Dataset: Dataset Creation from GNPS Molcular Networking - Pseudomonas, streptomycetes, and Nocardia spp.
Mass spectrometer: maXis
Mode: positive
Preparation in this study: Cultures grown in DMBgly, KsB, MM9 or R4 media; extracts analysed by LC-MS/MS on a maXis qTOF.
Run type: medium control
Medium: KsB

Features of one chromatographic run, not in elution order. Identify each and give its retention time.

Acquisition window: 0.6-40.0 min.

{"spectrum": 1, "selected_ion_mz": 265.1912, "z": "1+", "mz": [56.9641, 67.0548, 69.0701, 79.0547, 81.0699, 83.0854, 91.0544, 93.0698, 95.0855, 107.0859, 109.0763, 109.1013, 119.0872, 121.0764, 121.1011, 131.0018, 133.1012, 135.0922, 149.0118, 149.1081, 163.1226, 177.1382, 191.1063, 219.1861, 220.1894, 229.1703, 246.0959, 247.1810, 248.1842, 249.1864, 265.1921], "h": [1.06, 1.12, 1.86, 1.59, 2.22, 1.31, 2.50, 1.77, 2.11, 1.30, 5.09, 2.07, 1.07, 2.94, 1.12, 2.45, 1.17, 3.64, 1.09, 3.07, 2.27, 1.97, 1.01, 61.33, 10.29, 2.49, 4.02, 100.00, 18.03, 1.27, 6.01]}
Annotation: Composition C15H25N2O2+; not identified further. RT 17.6 min.
Peak formulas, by exact mass: 109.0763 C6H9N2+; 219.1861 C14H23N2+ loss of CH2O2; 247.1810 C15H23N2O+ loss of H2O; 265.1921 C15H25N2O2+ (precursor)

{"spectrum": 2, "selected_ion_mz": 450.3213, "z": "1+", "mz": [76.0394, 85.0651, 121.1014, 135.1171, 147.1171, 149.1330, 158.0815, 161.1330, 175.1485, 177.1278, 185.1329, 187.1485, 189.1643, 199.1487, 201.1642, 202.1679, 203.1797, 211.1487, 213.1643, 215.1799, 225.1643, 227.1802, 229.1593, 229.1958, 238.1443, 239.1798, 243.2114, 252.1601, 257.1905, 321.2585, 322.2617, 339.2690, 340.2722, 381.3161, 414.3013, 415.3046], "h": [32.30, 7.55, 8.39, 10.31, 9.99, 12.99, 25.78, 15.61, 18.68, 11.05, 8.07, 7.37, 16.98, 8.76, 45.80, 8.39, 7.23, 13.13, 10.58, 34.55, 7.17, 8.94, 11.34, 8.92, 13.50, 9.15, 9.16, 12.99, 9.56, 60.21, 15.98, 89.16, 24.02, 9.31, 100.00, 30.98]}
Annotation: Level 3: C26H43NO5 | [M+H]+ | Glycoursodeoxycholic acid or isomer | CC(CCC(=O)NCC(=O)O)C1CCC2C3C(O)CC4CC(O)CCC4(C)C3CCC12C The isomer glycodeoxycholic acid (CC(CCC(=O)NCC(=O)O)C1CCC2C3CCC4CC(O)CCC4(C)C3CC(O)C12C) fits about as well. (Lipids and lipid-like molecules > Steroids and steroid derivatives). RT 17.4 min.
Peak formulas, by exact mass: 76.0394 C2H6NO2+; 85.0651 C5H9O+; 121.1014 C9H13+; 135.1171 C10H15+; 147.1171 C11H15+; 149.1330 C11H17+; 158.0815 C7H12NO3+; 161.1330 C12H17+; 175.1485 C13H19+; 177.1278 C12H17O+; 185.1329 C14H17+; 187.1485 C14H19+; 189.1643 C14H21+; 199.1487 C15H19+; 201.1642 C15H21+; 203.1797 C15H23+; 211.1487 C16H19+; 213.1643 C16H21+; 215.1799 C16H23+; 227.1802 C17H23+; 229.1593 C16H21O+; 229.1958 C17H25+; 238.1443 C13H20NO3+; 239.1798 C18H23+; 243.2114 C18H27+; 252.1601 C14H22NO3+; 257.1905 C18H25O+; 321.2585 C24H33+; 339.2690 C24H35O+; 414.3013 C26H40NO3+ loss of 2 H2O

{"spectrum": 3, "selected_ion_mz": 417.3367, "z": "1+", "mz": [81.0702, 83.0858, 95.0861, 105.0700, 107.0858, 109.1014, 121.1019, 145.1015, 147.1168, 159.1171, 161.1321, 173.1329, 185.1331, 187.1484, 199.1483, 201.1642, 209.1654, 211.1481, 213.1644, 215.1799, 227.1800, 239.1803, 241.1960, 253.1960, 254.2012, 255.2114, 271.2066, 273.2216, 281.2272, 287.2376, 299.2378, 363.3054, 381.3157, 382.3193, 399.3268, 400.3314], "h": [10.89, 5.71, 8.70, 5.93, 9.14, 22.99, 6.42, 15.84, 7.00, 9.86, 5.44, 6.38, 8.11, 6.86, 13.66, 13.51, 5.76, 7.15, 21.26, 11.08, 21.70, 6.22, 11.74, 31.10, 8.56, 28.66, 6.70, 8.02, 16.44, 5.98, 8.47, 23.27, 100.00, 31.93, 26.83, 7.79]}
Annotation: C27H45O3+; most likely C27H48O5 as [M+H-2H2O]+. No structure assigned. Class: Steroids and steroid derivatives. RT 17.5 min.
Peak formulas, by exact mass: 81.0702 C6H9+; 83.0858 C6H11+; 95.0861 C7H11+; 105.0700 C8H9+; 107.0858 C8H11+; 109.1014 C8H13+; 121.1019 C9H13+; 145.1015 C11H13+; 147.1168 C11H15+; 159.1171 C12H15+; 161.1321 C12H17+; 173.1329 C13H17+; 185.1331 C14H17+; 187.1484 C14H19+; 199.1483 C15H19+; 201.1642 C15H21+; 211.1481 C16H19+; 213.1644 C16H21+; 215.1799 C16H23+; 227.1800 C17H23+; 241.1960 C18H25+; 255.2114 C19H27+; 271.2066 C19H27O+; 273.2216 C19H29O+; 287.2376 C20H31O+; 299.2378 C21H31O+; 363.3054 C27H39+ loss of 3 H2O; 381.3157 C27H41O+ loss of 2 H2O; 399.3268 C27H43O2+ loss of H2O
Candidates for C27H48O5 [M+H-2H2O]+, with the chance of each: CC(CO)CC(O)CC(C)C1CCC2C3C(O)CC4CC(O)CCC4(C)C3CC(O)C12C, p=6%; Latimerol, CC(CCCC(CO)CO)C1CCC2C3C(O)CC4CC(O)CCC4(C)C3CC(O)C12C, p=5%; 5beta-Bufol, CC(CCCC(C)(O)CO)C1CCC2C3C(O)CC4CC(O)CCC4(C)C3CC(O)C12C, p=4%; other, p=85%

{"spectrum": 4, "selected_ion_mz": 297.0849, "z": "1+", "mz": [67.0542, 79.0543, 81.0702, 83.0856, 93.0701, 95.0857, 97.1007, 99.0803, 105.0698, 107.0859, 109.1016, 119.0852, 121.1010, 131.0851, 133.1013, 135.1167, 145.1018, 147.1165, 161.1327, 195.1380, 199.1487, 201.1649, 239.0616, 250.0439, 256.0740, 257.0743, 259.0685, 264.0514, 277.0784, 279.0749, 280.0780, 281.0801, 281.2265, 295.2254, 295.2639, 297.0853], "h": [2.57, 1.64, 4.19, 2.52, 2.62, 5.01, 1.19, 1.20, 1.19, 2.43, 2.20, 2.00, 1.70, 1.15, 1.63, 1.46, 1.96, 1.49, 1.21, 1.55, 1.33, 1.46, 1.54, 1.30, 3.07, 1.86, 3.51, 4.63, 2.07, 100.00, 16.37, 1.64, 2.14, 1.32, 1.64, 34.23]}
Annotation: C14H11F3N2O2, [M+H]+: Flunixin or an isomer (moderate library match). c1ccc(Nc2ncccc2C(=O)O)c(C)c1C(F)(F)F. RT 17.8 min.
Peak formulas, by exact mass: 277.0784 C14H11F2N2O2+ loss of HF; 279.0749 C14H10F3N2O+ loss of H2O; 297.0853 C14H12F3N2O2+ (precursor)

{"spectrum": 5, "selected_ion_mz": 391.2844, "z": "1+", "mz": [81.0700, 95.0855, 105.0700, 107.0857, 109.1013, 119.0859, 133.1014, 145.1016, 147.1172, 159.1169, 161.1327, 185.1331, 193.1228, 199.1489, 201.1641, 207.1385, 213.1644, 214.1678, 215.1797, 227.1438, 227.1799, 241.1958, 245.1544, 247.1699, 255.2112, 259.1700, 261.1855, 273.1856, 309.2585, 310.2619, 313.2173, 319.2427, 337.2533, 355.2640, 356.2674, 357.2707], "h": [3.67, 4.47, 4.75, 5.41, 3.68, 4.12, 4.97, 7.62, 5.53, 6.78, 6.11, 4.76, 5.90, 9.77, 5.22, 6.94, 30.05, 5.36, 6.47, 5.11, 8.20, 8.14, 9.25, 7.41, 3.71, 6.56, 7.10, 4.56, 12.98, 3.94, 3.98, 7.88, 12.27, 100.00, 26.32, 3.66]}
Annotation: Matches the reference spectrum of cholic acid. Formula C24H40O5, ion [M+H-H2O]+, structure CC(CCC(=O)O)C1CCC2C3C(O)CC4CC(O)CCC4(C)C3CC(O)C12C. Ambiguous: CC(CCC(=O)O)C1CCC2(O)C3C(O)CC4CC(O)CCC4(C)C3CCC12C fits too. RT 17.1 min.
Peak formulas, by exact mass: 95.0855 C7H11+; 105.0700 C8H9+; 107.0857 C8H11+; 109.1013 C8H13+; 119.0859 C9H11+; 133.1014 C10H13+; 145.1016 C11H13+; 147.1172 C11H15+; 159.1169 C12H15+; 161.1327 C12H17+; 185.1331 C14H17+; 193.1228 C12H17O2+; 199.1489 C15H19+; 201.1641 C15H21+; 207.1385 C13H19O2+; 213.1644 C16H21+; 215.1797 C16H23+; 227.1799 C17H23+; 241.1958 C18H25+; 245.1544 C16H21O2+; 247.1699 C16H23O2+; 255.2112 C19H27+; 259.1700 C17H23O2+; 261.1855 C17H25O2+; 273.1856 C18H25O2+; 309.2585 C23H33+ loss of CH6O4; 319.2427 C24H31+ loss of H8O4; 337.2533 C24H33O+ loss of 3 H2O; 355.2640 C24H35O2+ loss of 2 H2O

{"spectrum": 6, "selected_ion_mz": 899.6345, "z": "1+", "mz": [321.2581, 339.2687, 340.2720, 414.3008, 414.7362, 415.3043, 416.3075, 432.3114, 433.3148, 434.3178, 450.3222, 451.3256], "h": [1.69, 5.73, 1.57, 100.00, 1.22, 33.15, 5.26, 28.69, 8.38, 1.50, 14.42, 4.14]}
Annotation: Composition C52H87N2O10+; not identified further. RT 17.8 min.
Peak formulas, by exact mass: 339.2687 C24H35O+; 414.3008 C26H40NO3+; 432.3114 C26H42NO4+; 450.3222 C26H44NO5+
Candidates for C26H43NO5 [2M+H]+, with the chance of each: Glycoursodeoxycholic acid, CC(CCC(=O)NCC(=O)O)C1CCC2C3C(O)CC4CC(O)CCC4(C)C3CCC12C, p=30%; glycodeoxycholic acid, CC(CCC(=O)NCC(=O)O)C1CCC2C3CCC4CC(O)CCC4(C)C3CC(O)C12C, p=6%; Glycohyodeoxycholic acid, CC(CCC(=O)NCC(=O)O)C1CCC2C3CC(O)C4CC(O)CCC4(C)C3CCC12C, p=5%; other, p=59%

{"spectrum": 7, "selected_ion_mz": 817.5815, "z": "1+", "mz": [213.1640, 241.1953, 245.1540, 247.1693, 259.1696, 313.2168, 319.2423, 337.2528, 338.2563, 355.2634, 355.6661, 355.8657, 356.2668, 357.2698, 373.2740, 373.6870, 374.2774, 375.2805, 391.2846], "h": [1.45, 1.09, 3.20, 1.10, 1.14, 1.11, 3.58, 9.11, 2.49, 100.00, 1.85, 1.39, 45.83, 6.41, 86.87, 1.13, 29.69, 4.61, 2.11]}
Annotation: Composition C48H81O10+; not identified further. Class: Steroids and steroid derivatives. RT 17.0 min.
Peak formulas, by exact mass: 337.2528 C24H33O+; 355.2634 C24H35O2+; 373.2740 C24H37O3+
Candidates for C24H40O5 [2M+H]+, with the chance of each: cholic acid, CC(CCC(=O)O)C1CCC2C3C(O)CC4CC(O)CCC4(C)C3CC(O)C12C, p=30%; other, p=70%

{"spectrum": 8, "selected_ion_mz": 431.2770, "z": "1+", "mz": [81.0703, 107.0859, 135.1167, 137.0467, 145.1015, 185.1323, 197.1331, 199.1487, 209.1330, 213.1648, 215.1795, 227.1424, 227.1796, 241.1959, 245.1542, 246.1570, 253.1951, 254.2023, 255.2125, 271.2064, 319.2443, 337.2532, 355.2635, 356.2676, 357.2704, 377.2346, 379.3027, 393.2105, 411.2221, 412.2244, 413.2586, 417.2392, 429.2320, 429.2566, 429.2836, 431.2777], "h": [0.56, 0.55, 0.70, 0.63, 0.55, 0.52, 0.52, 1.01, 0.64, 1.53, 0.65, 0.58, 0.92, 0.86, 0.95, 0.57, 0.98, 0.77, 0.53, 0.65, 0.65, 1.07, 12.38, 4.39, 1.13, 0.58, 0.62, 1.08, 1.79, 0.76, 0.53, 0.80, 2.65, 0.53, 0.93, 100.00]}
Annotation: [M+Na]+ of C24H40O5: cholic acid, CC(CCC(=O)O)C1CCC2C3C(O)CC4CC(O)CCC4(C)C3CC(O)C12C, or an isomer much like it. Class: Steroids and steroid derivatives. RT 17.2 min.
Peak formulas, by exact mass: 81.0703 C6H9+; 107.0859 C8H11+; 135.1167 C10H15+; 145.1015 C11H13+; 185.1323 C14H17+; 197.1331 C15H17+; 199.1487 C15H19+; 209.1330 C16H17+; 213.1648 C16H21+; 215.1795 C16H23+; 227.1424 C16H19O+; 227.1796 C17H23+; 241.1959 C18H25+; 245.1542 C16H21O2+; 271.2064 C19H27O+; 337.2532 C24H33O+ loss of H7NaO4; 355.2635 C24H35O2+ loss of H5NaO3; 431.2777 C24H40NaO5+ (precursor)
Candidates for C24H40O5 [M+Na]+, with the chance of each: cholic acid, CC(CCC(=O)O)C1CCC2C3C(O)CC4CC(O)CCC4(C)C3CC(O)C12C, p=38%; 1,3,12-Trihydroxycholan-24-oic acid, CC(CCC(=O)O)C1CCC2C3CCC4CC(O)CC(O)C4(C)C3CC(O)C12C, p=9%; 3alpha,11beta,12beta-Trihydroxy-5beta-cholan-24-oic Acid, CC(CCC(=O)O)C1CCC2C3CCC4CC(O)CCC4(C)C3C(O)C(O)C12C, p=7%; 3alpha,12alpha,15alpha-Trihydroxy-5beta-cholan-24-oic Acid, CC(CCC(=O)O)C1CC(O)C2C3CCC4CC(O)CCC4(C)C3CC(O)C12C, p=5%; 3alpha,12alpha,16alpha-Trihydroxy-5beta-cholan-24-oic Acid, CC(CCC(=O)O)C1C(O)CC2C3CCC4CC(O)CCC4(C)C3CC(O)C21C, p=4%; other, p=37%

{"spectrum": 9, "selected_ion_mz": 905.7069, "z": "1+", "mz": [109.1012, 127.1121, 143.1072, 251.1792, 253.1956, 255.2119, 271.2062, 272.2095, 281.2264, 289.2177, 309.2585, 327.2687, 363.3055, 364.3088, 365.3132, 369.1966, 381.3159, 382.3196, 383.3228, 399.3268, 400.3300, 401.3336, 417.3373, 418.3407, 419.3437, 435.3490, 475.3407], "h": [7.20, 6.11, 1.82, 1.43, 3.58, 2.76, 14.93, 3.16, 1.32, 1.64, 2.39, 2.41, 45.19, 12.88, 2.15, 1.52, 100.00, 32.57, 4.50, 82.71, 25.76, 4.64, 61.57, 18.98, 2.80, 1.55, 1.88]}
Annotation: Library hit: 5beta-Bufol; C27H48O5; [2M+H]+; C(CCC(C)C1CCC2C3C(O)CC4CC(O)CCC4(C)C3CC(O)C12C)C(C)(O)CO. RT 16.9 min.
Peak formulas, by exact mass: 109.1012 C8H13+; 127.1121 C8H15O+; 251.1792 C19H23+; 253.1956 C19H25+; 255.2119 C19H27+; 271.2062 C19H27O+; 281.2264 C21H29+; 363.3055 C27H39+; 381.3159 C27H41O+; 399.3268 C27H43O2+; 417.3373 C27H45O3+; 435.3490 C27H47O4+

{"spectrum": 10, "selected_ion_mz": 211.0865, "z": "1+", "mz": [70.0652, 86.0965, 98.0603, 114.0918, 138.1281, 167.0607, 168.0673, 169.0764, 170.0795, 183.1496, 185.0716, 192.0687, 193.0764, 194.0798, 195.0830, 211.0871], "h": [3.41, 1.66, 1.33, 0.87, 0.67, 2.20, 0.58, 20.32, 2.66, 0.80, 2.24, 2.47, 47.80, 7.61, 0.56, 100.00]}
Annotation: Level 2: 1-acetyl beta carboline | C13H10N2O | [M+H]+ | CC(=O)c1nccc2c1[nH]c1ccccc12. RT 17.3 min.
Peak formulas, by exact mass: 167.0607 C11H7N2+ loss of C2H4O; 169.0764 C11H9N2+ loss of C2H2O; 185.0716 C11H9N2O+ loss of C2H2; 193.0764 C13H9N2+ loss of H2O; 211.0871 C13H11N2O+ (precursor)

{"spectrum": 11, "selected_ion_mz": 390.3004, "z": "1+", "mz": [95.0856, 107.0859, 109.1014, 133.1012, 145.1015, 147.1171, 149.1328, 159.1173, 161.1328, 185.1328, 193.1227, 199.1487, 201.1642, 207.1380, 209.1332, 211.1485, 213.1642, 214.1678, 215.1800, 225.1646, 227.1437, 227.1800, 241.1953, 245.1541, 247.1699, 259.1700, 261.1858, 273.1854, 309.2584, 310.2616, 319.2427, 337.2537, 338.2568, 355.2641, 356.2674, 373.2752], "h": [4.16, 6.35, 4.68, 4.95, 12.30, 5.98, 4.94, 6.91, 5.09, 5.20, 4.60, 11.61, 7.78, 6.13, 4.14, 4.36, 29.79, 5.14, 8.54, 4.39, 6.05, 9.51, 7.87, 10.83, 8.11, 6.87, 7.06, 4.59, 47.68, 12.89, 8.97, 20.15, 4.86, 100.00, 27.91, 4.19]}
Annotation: Composition C24H40NO3+; not identified further. Class: Steroids and steroid derivatives. RT 17.2 min.
Peak formulas, by exact mass: 95.0856 C7H11+; 107.0859 C8H11+; 109.1014 C8H13+; 133.1012 C10H13+; 145.1015 C11H13+; 147.1171 C11H15+; 149.1328 C11H17+; 159.1173 C12H15+; 161.1328 C12H17+; 185.1328 C14H17+; 193.1227 C12H17O2+; 199.1487 C15H19+; 201.1642 C15H21+; 207.1380 C13H19O2+; 209.1332 C16H17+; 211.1485 C16H19+; 213.1642 C16H21+; 215.1800 C16H23+; 227.1800 C17H23+; 241.1953 C18H25+; 245.1541 C16H21O2+; 247.1699 C16H23O2+; 259.1700 C17H23O2+; 261.1858 C17H25O2+; 273.1854 C18H25O2+; 309.2584 C23H33+ loss of CH7NO3; 319.2427 C24H31+ loss of H9NO3; 337.2537 C24H33O+ loss of 2 H2O + NH3; 355.2641 C24H35O2+ loss of H2O + NH3; 373.2752 C24H37O3+ loss of NH3

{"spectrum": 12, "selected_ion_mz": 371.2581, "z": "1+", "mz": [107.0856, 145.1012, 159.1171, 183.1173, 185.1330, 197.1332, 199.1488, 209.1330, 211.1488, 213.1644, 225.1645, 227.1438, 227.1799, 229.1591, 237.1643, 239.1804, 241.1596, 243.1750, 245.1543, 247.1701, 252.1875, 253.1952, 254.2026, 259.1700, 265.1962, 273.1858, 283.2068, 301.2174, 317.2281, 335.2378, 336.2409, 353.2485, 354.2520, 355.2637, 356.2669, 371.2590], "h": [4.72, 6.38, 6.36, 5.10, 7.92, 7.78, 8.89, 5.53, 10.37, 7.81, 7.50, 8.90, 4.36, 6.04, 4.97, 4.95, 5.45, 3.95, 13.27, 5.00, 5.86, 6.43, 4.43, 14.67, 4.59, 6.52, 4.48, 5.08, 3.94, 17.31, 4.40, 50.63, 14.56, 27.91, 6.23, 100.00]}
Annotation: Level 3: related to the [M+H-2H2O]+ ion of cholic acid, CC(CCC(=O)O)C1CCC2C3C(O)CC4CC(O)CCC4(C)C3CC(O)C12C, with -H2 (-2.0157 Da). That gives C24H35O3+. The formula is firmer than the structure. RT 17.3 min.
Peak formulas, by exact mass: 107.0856 C8H11+; 145.1012 C11H13+; 159.1171 C12H15+; 183.1173 C14H15+; 185.1330 C14H17+; 197.1332 C15H17+; 199.1488 C15H19+; 209.1330 C16H17+; 211.1488 C16H19+; 213.1644 C16H21+; 225.1645 C17H21+; 227.1438 C16H19O+; 227.1799 C17H23+; 237.1643 C18H21+; 239.1804 C18H23+; 245.1543 C16H21O2+; 247.1701 C16H23O2+; 252.1875 C19H24+•; 253.1952 C19H25+; 259.1700 C17H23O2+; 273.1858 C18H25O2+ loss of C6H10O; 317.2281 C24H29+ loss of 3 H2O; 335.2378 C24H31O+ loss of 2 H2O; 353.2485 C24H33O2+ loss of H2O; 371.2590 C24H35O3+ (precursor)

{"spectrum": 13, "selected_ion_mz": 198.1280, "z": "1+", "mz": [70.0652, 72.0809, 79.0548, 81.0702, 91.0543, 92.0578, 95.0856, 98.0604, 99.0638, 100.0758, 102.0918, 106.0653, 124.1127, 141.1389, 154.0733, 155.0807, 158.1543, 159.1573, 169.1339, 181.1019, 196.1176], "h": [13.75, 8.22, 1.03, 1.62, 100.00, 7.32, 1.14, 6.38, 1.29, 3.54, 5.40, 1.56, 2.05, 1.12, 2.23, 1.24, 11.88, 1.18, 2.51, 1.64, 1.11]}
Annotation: Composition C14H16N+; not identified further. RT 17.6 min.
Peak formulas, by exact mass: 70.0652 C4H8N+; 72.0809 C4H10N+; 91.0543 C7H7+
